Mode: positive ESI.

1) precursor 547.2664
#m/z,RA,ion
70.0655,5376,C4H8N+
72.0812,867,C4H10N+
84.0446,416,C4H6NO+
84.0810,343,
86.0966,2820,C5H12N+
89.0597,475,
110.0714,10000,C5H8N3+
116.0709,492,C5H10NO2+
120.0809,2673,C8H10N+
136.0759,595,C8H10NO+
138.0665,701,C6H8N3O+
156.0770,1281,C6H10N3O2+
166.0613,714,C7H8N3O2+
217.1339,670,C13H17N2O+
235.1192,1349,C11H15N4O2+
239.1763,343,
245.1286,345,
257.1400,576,
285.1348,1617,C15H17N4O2+
303.1453,4724,C15H19N4O3+
382.1880,588,C20H24N5O3+ (loss of C9H11NO2)
400.1979,406,C20H26N5O4+ (loss of C9H9NO)
ID: Likely formula C29H34N6O5 ([M+H]+, ion C29H35N6O5+). Likely class: Polypeptides. Observed at 193 s.
Chance of each structure for C29H34N6O5 [M+H]+: NC(Cc1ccccc1)C(=O)N1CCCC1C(=O)NC(Cc1cnc[nH]1)C(=O)NC(Cc1ccccc1)C(=O)O (in silico) (0.17); none of these (0.83)

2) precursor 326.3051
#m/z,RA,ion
60.0449,10000,C2H6NO+
67.0546,2001,C5H7+
69.0703,847,C5H9+
79.0547,381,C6H7+
81.0699,1913,C6H9+
83.0857,461,C6H11+
93.0700,995,C7H9+
95.0854,2208,C7H11+
107.0857,489,
109.1011,883,
121.1014,446,
264.2711,302,
290.2852,482,
308.2949,7241,C20H38NO+ (loss of H2O)
309.2977,992,
326.3066,2334,C20H40NO2+ (precursor)
ID: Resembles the [M+H]+ spectrum of NAE 18:0 (CCCCCCCCCCCCCCCCCC(=O)NCCO, m/z 328.3210); the precursor differs by -H2. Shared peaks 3, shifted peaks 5. Formula C20H39NO2, [M+H]+. Treat the relationship as a lead only. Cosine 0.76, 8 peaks. Observed at 344 s.

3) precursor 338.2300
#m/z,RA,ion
60.0813,957,C3H10N+
79.0546,667,C6H7+
85.0287,10000,C4H5O2+
93.0701,2141,C7H9+
107.0859,748,C8H11+
135.1170,3066,C10H15+
145.0287,593,C9H5O2+ (loss of C10H27NO2)
177.0550,4050,C10H9O3+ (loss of C9H23NO)
209.1325,1189,C16H17+ (loss of C3H15NO4)
301.7496,660,
319.2429,764,
338.2314,6230,C19H32NO4+ (precursor)
ID: Ion formula C19H32NO4+; adduct and structure open. Observed at 258 s.

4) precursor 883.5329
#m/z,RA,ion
70.0654,995,C4H8N+
72.0811,3118,C4H10N+
107.0495,440,C7H7O+
162.0548,607,C9H8NO2+
190.8113,338,
205.1337,1204,C12H17N2O+
206.1176,6279,C12H16NO2+
425.2430,478,C25H33N2O4+
442.2701,10000,C25H36N3O4+
443.2712,1355,
841.7595,342,
ID: Ion formula C50H71N6O8+; adduct and structure open. Observed at 162 s.

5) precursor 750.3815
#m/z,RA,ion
56.0499,1021,C3H6N+
70.0655,6133,C4H8N+
72.0811,2798,C4H10N+
84.0446,2671,C4H6NO+
84.0811,3923,C5H10N+
86.0966,8833,C5H12N+
110.0715,1490,C5H8N3+
120.0809,10000,C8H10N+
129.1024,2878,
132.0807,602,C9H10N+
136.0758,1780,C8H10NO+
144.0808,1334,C10H10N+
159.0917,8306,C10H11N2+
217.0981,1032,C12H13N2O2+
235.1084,1548,C12H15N2O3+
263.1027,4336,C13H15N2O4+
301.1546,4333,C17H21N2O3+
318.1814,3137,C17H24N3O3+
320.1239,4792,C15H18N3O5+
387.2031,1263,
405.2138,2383,
433.2092,1215,C21H29N4O6+
ID: Likely formula C38H51N7O9 ([M+H]+, ion C38H52N7O9+). Likely class: Polypeptides. Observed at 239 s.

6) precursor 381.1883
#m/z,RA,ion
72.0811,732,C4H10N+
86.0964,1331,C5H12N+
95.0859,633,C7H11+
126.0220,1420,
128.8667,627,
128.8775,586,
169.1046,2886,C10H17S+
182.0509,1349,
250.1133,1222,
299.1387,1060,
336.1302,1196,C15H19FN5OS+ (loss of C2H7N)
381.1886,10000,C17H26FN6OS+ (precursor)
ID: C17H26FN6OS+ fits the precursor and fragments; [M+H]+ of C17H25FN6OS. Structure not assigned. Observed at 250 s.

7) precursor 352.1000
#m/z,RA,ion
70.0655,859,C4H8N+
72.0811,532,C4H10N+
86.0968,1149,C5H12N+
120.0807,547,C8H10N+
137.0594,347,
162.0552,10000,C9H8NO2+ (loss of C7H10O6)
163.0581,359,
177.0551,564,C10H9O3+ (loss of C6H9NO5)
190.0501,1965,C10H8NO3+ (loss of C6H10O5)
208.0601,984,C10H10NO4+ (loss of C6H8O4)
ID: Ion formula C16H18NO8+; adduct and structure open. Observed at 209 s.

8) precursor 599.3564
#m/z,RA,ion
70.0655,10000,C4H8N+
72.0811,2356,C4H10N+
84.0447,997,C4H6NO+
84.0809,1467,C5H10N+
86.0966,6812,C5H12N+
102.0548,387,
104.0527,351,
110.0716,2332,C5H8N3+
120.0810,3892,C8H10N+
129.1023,1368,
130.0655,1084,C9H8N+
132.1020,369,
136.0393,1682,C7H6NO2+
136.0757,1792,C8H10NO+
140.0683,515,
141.1023,1456,C7H13N2O+
159.0920,1768,C10H11N2+
169.0979,1748,C8H13N2O2+
229.1551,9595,C11H21N2O3+
255.1502,922,C16H19N2O+
272.1762,2732,C16H22N3O+
300.1956,2152,C19H26NO2+
ID: Likely formula C31H46N6O6 ([M+H]+, ion C31H47N6O6+). Likely class: Polypeptides. Observed at 210 s.

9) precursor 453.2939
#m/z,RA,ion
110.0213,278,C3H5NNaO2+
128.0319,2139,C3H7NNaO3+
313.2773,97,
348.2510,70,
366.2617,1667,C19H37NNaO4+ (loss of C3H5NO2)
367.2670,98,
391.2906,104,
435.2843,644,C22H40N2NaO5+ (loss of H2O)
453.2940,10000,C22H42N2NaO6+ (precursor)
ID: Likely formula C22H42N2O6 ([M+Na]+, ion C22H42N2NaO6+). Likely class: Carboxylic acids and derivatives. Observed at 373 s.
Chance of each structure for C22H42N2O6 [M+Na]+: N-3-hydroxy-13-methyl-hexadecanoyl glycyl-serine, CC(C)CCCCCCCCCCCC(O)CC(=O)NCC(=O)NC(CO)C(=O)O (0.44); CCCCCCCCCCCCCCC(O)CC(=O)NCC(=O)NC(CO)C(=O)O (in silico) (0.05); none of these (0.51)

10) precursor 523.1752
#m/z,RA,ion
70.0656,1349,C4H8N+
72.0812,2413,C4H10N+
86.0967,2300,C5H12N+
110.0718,380,
115.0868,307,
120.0810,1251,C8H10N+
129.1022,410,
136.0760,1389,C8H10NO+
137.0600,1031,C8H9O2+
145.0286,2585,C9H5O2+
177.0549,10000,C10H9O3+
178.0583,528,
248.1282,965,C14H18NO3+
250.1439,1967,C14H20NO3+
257.0121,542,C10H9O6S+
265.1558,483,C14H21N2O3+
267.1705,4805,C14H23N2O3+
293.1509,304,
328.0851,381,
345.1117,640,
443.2208,432,
ID: Likely formula C24H30N2O9S ([M+H]+, ion C24H31N2O9S+). Likely class: Cinnamic acids and derivatives. Observed at 187 s.
Chance of each structure for C24H30N2O9S [M+H]+: COc1cc(CCC(=O)NCCCCNC(=O)C=Cc2ccc(OS(=O)(=O)O)c(OC)c2)ccc1O (in silico) (0.18); none of these (0.82)

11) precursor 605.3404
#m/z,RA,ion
70.0655,6992,C4H8N+
72.0811,2006,C4H10N+
86.0965,10000,C5H12N+
101.0710,1614,C4H9N2O+
110.0714,2107,C5H8N3+
116.0707,3940,C5H10NO2+
120.0806,1760,C8H10N+
187.1442,1672,C9H19N2O2+
206.1170,1659,C12H16NO2+
221.1284,1874,C12H17N2O2+
229.1547,4802,C11H21N2O3+
251.1392,2322,C13H19N2O3+
265.1545,2773,C14H21N2O3+
269.1490,1895,C13H21N2O4+
279.1334,2629,C14H19N2O4+
293.1494,2224,C15H21N2O4+
295.1651,4329,C15H23N2O4+
313.1757,3062,C15H25N2O5+
323.1606,3572,C16H23N2O5+
331.1866,1658,C15H27N2O6+
341.1711,2107,C16H25N2O6+
436.2455,1974,C24H36O7+•
ID: Likely formula C27H48N4O11 ([M+H]+, ion C27H49N4O11+). Likely class: Carboxylic acids and derivatives. Observed at 165 s.

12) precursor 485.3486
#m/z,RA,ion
67.0548,1147,C5H7+
70.0656,2803,C4H8N+
83.0855,525,C6H11+
91.0546,763,C7H7+
91.9317,580,
93.0702,670,C7H9+
95.0856,748,C7H11+
104.1068,713,C5H14NO+
112.0869,909,C5H10N3+
116.0706,2354,C5H10NO2+
145.1006,668,C11H13+
146.8714,548,
158.0927,2771,C6H12N3O2+
160.8444,592,
175.1186,1041,C6H15N4O2+
175.9491,573,
290.9703,562,
318.3650,554,
384.2481,576,
454.7272,649,
460.2792,573,
485.3485,10000,C28H45N4O3+ (precursor)
ID: Ion formula C28H45N4O3+; adduct and structure open. Observed at 350 s.

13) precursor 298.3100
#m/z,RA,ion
60.0448,3218,C2H6NO+
64.8828,460,
67.0546,783,C5H7+
69.0701,945,C5H9+
72.0932,425,
81.0703,1028,C6H9+
83.0857,659,C6H11+
95.0855,2361,C7H11+
97.1014,489,C7H13+
107.0856,547,C8H11+ (loss of C11H29NO)
109.1016,628,C8H13+ (loss of C11H27NO)
268.3012,1965,C18H38N+ (loss of CH2O)
298.3105,10000,C19H40NO+ (precursor)
ID: Ion formula C19H40NO+; adduct and structure open. Observed at 368 s.

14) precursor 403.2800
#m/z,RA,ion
51.9949,394,
106.0499,2438,C3H8NO3+
116.0344,1020,C4H6NO3+
145.0609,10000,C5H9N2O3+
194.9255,471,
223.2054,1187,C15H27O+ (loss of C5H12N2O5)
298.2382,860,C17H32NO3+ (loss of C3H7NO3)
314.2902,679,
314.3253,551,
367.2598,1036,C20H35N2O4+ (loss of 2 H2O)
385.2702,2495,C20H37N2O5+ (loss of H2O)
ID: Likely formula C20H38N2O6 ([M+H]+, ion C20H39N2O6+). Likely class: Carboxylic acids and derivatives. Observed at 339 s.
Chance of each structure for C20H38N2O6 [M+H]+: CC(C)CCCCCCCCCC(O)CC(=O)NCC(=O)NC(CO)C(=O)O (in silico) (0.12); CCCCCCCCCCCCC(O)CC(=O)NCC(=O)NC(CO)C(=O)O (in silico) (0.06); none of these (0.82)

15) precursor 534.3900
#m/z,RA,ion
60.0812,488,C3H10N+
86.0967,1437,C5H12N+
104.1072,10000,C5H14NO+
184.0741,935,C5H15NO4P+
263.0284,413,
263.9358,439,
455.1879,443,
489.0220,515,
534.3943,1428,C28H57NO6P+ (precursor)
ID: Ion formula C28H57NO6P+; adduct and structure open. Likely class: Glycerophospholipids. Observed at 401 s.

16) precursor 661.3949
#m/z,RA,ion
70.0655,7847,C4H8N+
72.0812,3796,C4H10N+
84.0810,882,C5H10N+
86.0966,10000,C5H12N+
104.0530,1357,
110.0713,1311,C5H8N3+
120.0810,5210,C8H10N+
129.1023,919,
136.0759,947,C8H10NO+
157.0975,1012,C7H13N2O2+
159.0923,464,C10H11N2+
172.0718,901,C6H10N3O3+
173.1291,907,C8H17N2O2+
185.0929,1099,C8H13N2O3+
187.1077,1454,C8H15N2O3+
199.1806,1622,C11H23N2O+
201.1237,995,C9H17N2O3+
215.1395,7510,C10H19N2O3+
227.1761,1009,C12H23N2O2+
233.1649,2974,C14H21N2O+
261.1606,2549,C15H21N2O2+
302.1714,2421,C13H24N3O5+
ID: Likely formula C33H52N6O8 ([M+H]+, ion C33H53N6O8+). Likely class: Polypeptides. Observed at 198 s.
Chance of each structure for C33H52N6O8 [M+H]+: CC(C)CC(NC(=O)C(N)Cc1ccccc1)C(=O)NC(C(=O)NC(CO)C(=O)N1CCCC1C(=O)NC(C(=O)O)C(C)C)C(C)C (in silico) (0.14); none of these (0.86)

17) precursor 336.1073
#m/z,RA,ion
69.0339,318,
85.0286,2742,C4H5O2+
127.0390,408,C6H7O3+
146.0602,10000,C9H8NO+ (loss of C7H10O6)
147.1169,306,
162.0550,425,C9H8NO2+ (loss of C7H10O5)
174.0558,2347,C10H8NO2+ (loss of C6H10O5)
192.0655,787,C10H10NO3+ (loss of C6H8O4)
ID: Ion formula C16H18NO7+; adduct and structure open. Observed at 236 s.
Chance of each structure for C16H19NO8 [M+H-H2O]+: 2-oxindole-3-acetyl-glucose, O=C(CC1C(=O)Nc2ccccc21)OC1OC(CO)C(O)C(O)C1O (0.08); O=C(CC1C(=O)Nc2ccccc21)OCC1OC(O)C(O)C(O)C1O (in silico) (0.05); none of these (0.87)

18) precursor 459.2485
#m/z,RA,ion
70.0656,2098,C4H8N+
72.0812,2644,C4H10N+
84.0811,639,C5H10N+
86.0966,10000,C5H12N+
87.0999,324,
89.0597,909,
110.0715,579,
120.0808,1100,C8H10N+
129.1020,614,
137.0600,2288,C8H9O2+
185.1652,315,
215.1214,1089,
217.1557,498,C10H21N2O3+
264.1602,1676,C15H22NO3+ (loss of C10H13NO3)
281.1856,3508,C15H25N2O3+ (loss of C10H10O3)
459.2451,1121,C25H35N2O6+ (precursor)
ID: Likely formula C25H34N2O6 ([M+H]+, ion C25H35N2O6+). Likely class: Phenols. Observed at 212 s.
Chance of each structure for C25H34N2O6 [M+H]+: COc1cc(CCC(=O)NCCCCCNC(=O)CCc2ccc(O)c(OC)c2)ccc1O (in silico) (0.16); COc1ccc(CCC(=O)NCCCCCNC(=O)CCc2ccc(OC)c(O)c2)cc1O (in silico) (0.04); none of these (0.80)

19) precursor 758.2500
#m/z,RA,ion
55.0546,421,C4H7+
56.0500,2152,C3H6N+
60.0449,613,C2H6NO+
61.0111,736,C2H5S+
70.0654,3347,C4H8N+
72.0811,5503,C4H10N+
74.0603,489,C3H8NO+
84.0446,3567,C4H6NO+
84.0810,1989,C5H10N+
86.0965,10000,C5H12N+
91.0541,452,C7H7+
101.0707,549,C4H9N2O+
102.0551,1790,C4H8NO2+
104.0530,608,C4H10NS+
110.0715,2668,C5H8N3+
120.0810,5293,C8H10N+
129.1023,2874,
136.0762,3040,C8H10NO+
143.1179,523,C7H15N2O+
222.7749,432,
244.7903,454,
269.7853,497,
ID: Precursor ion composition C25H48N3O21S+; no structure assigned. Observed at 360 s.

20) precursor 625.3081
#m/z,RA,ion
70.0655,7163,C4H8N+
72.0812,2052,C4H10N+
86.0966,8350,C5H12N+
110.0714,2073,C5H8N3+
116.0708,10000,C5H10NO2+
120.0809,9775,C8H10N+
136.0757,1571,C8H10NO+
173.1291,1595,C8H17N2O2+
204.0869,3853,C8H14NO5+
222.0975,8726,C8H16NO6+
251.1388,5659,C13H19N2O3+
263.1393,9434,C14H19N2O3+
279.1355,3779,C14H19N2O4+
281.1495,6465,C14H21N2O4+
299.1599,3279,C14H23N2O5+
309.1444,3521,C15H21N2O5+
317.1710,2197,C14H25N2O6+
327.1567,1587,C15H23N2O6+
335.1815,3276,
363.1759,2490,C15H27N2O8+
426.2012,2035,C20H30N2O8+•
456.2137,1680,C26H32O7+•
ID: Likely formula C29H44N4O11 ([M+H]+, ion C29H45N4O11+). Observed at 184 s.
Chance of each structure for C29H44N4O11 [M+H]+: CCC(C)C(NC(=O)C(CO)NCC(=O)C(O)C(O)C(O)CO)C(=O)NC(Cc1ccccc1)C(=O)N1CCCC1C(=O)O (in silico) (0.07); CC(C)CC(NC(=O)C(CO)NCC(=O)C(O)C(O)C(O)CO)C(=O)NC(Cc1ccccc1)C(=O)N1CCCC1C(=O)O (in silico) (0.05); none of these (0.88)

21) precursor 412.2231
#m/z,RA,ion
70.0655,2375,C4H8N+
72.0811,4648,C4H10N+
84.0445,574,C4H6NO+
84.0809,633,C5H10N+
86.0966,4077,C5H12N+
110.0715,1655,C5H8N3+
120.0810,10000,C8H10N+
166.0860,327,
219.1496,4294,C13H19N2O+ (loss of C10H11NO3)
247.1444,1100,C14H19N2O2+ (loss of C9H11NO2)
313.1544,327,
ID: Likely formula C23H29N3O4 ([M+H]+, ion C23H30N3O4+). Observed at 197 s.
Chance of each structure for C23H29N3O4 [M+H]+: Val-Phe-Phe, CC(C)C(N)C(=O)NC(Cc1ccccc1)C(=O)NC(Cc1ccccc1)C(=O)O (0.08); Phe-Val-Phe, CC(C)C(NC(=O)C(N)Cc1ccccc1)C(=O)NC(Cc1ccccc1)C(=O)O (0.04); none of these (0.88)

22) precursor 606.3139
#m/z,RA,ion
70.0655,10000,C4H8N+
72.0811,2585,C4H10N+
74.0604,318,
84.0444,927,C4H6NO+
84.0810,1093,C5H10N+
86.0965,5054,C5H12N+
101.0710,589,C4H9N2O+
102.0552,899,C4H8NO2+
110.0713,2106,C5H8N3+
116.0709,912,C5H10NO2+
120.0810,1707,C8H10N+
129.1020,975,
136.0759,2368,C8H10NO+
147.1125,550,C6H15N2O2+
169.1339,648,C9H17N2O+
187.1085,594,C8H15N2O3+
197.1286,347,
201.1237,616,C9H17N2O3+
215.1393,7070,C10H19N2O3+
229.1551,670,C11H21N2O3+
265.1182,1343,C13H17N2O4+
293.1130,1523,C14H17N2O5+
ID: Ion formula C29H44N5O9+; adduct and structure open. Likely class: Polypeptides. Observed at 170 s.

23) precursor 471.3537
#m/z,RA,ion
59.0495,602,C3H7O+
70.0655,1272,C4H8N+
72.0810,784,C4H10N+
84.0445,595,C4H6NO+
86.0966,10000,C5H12N+
120.0807,327,
131.0704,1349,C6H11O3+
199.1806,3379,C11H23N2O+
227.1754,3152,C12H23N2O2+
245.1868,1821,C12H25N2O3+
ID: Ion formula C24H47N4O5+; adduct and structure open. Observed at 226 s.

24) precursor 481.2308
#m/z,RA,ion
55.0547,96,C4H7+
56.0499,92,C3H6N+
60.0449,106,C2H6NO+
70.0655,1107,C4H8N+
72.0811,668,C4H10N+
73.0288,135,C3H5O2+
84.0444,162,C4H6NO+
84.0810,490,C5H10N+
86.0966,2213,C5H12N+
89.0599,790,
110.0715,580,
118.8665,79,
120.0809,866,C8H10N+
126.0222,665,
129.1021,453,
133.0863,375,
136.0759,109,C8H10NO+
173.1301,82,
304.1974,142,
321.7596,80,
469.6832,80,
481.2317,10000,C25H34N2NaO6+ (precursor)
ID: Likely formula C25H34N2O6 ([M+Na]+, ion C25H34N2NaO6+). Likely class: Phenols. This ion alone may not settle the call. Observed at 211 s.

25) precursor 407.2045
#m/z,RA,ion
61.0112,328,
72.0810,393,
84.0810,9336,C5H10N+
86.0967,578,C5H12N+
87.0267,395,
95.0858,1490,C7H11+
123.0806,10000,C8H11O+
129.1027,2922,
130.0867,1183,C6H12NO2+
136.0760,316,
171.0843,5991,C9H15OS+
189.1236,2433,C8H17N2O3+
206.1538,630,C13H20NO+
219.0879,7598,C10H19OS2+ (loss of C8H16N2O3)
254.1577,3916,C14H24NOS+ (loss of C4H11NO3S)
302.1606,1151,C15H28NOS2+ (loss of C3H7NO3)
317.1897,609,C15H29N2O3S+ (loss of C3H6OS)
324.2094,306,
359.2016,2040,C17H31N2O4S+ (loss of CH4S)
395.2066,331,
407.2056,543,C18H35N2O4S2+ (precursor)
ID: Likely formula C18H34N2O4S2 ([M+H]+, ion C18H35N2O4S2+). Likely class: Carboxylic acids and derivatives. Observed at 245 s.
Chance of each structure for C18H34N2O4S2 [M+H]+: CSCCC(CCCCC(=O)NCCCCC(NC(C)=O)C(=O)O)SC (in silico) (0.12); none of these (0.88)

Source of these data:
Source: Mus musculus
Mass spectrometer: Q Exactive
Preparation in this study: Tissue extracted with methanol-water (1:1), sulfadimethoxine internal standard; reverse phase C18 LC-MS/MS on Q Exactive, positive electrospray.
Run details: method: reverse phase C18, positive ESI, Q Exactive; material: caecum; extract: methanol-water (1:1)
Title: ABX 3D Mouse Plates 1-16
Tags: 3DMouse
